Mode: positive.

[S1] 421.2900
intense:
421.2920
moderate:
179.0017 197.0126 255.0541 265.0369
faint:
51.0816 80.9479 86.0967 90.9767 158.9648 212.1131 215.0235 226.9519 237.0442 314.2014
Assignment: Unassigned. RT 6.0 min.

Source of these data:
Source: Homo sapiens
MS platform: Q Exactive
Study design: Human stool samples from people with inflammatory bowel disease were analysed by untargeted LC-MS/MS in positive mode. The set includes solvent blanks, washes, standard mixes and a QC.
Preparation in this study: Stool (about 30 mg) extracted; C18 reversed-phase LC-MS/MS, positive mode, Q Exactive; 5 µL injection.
Clinical group: inflammatory bowel disease
Material: feces
Method: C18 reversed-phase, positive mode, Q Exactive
Study: SEED - Hyperbaric
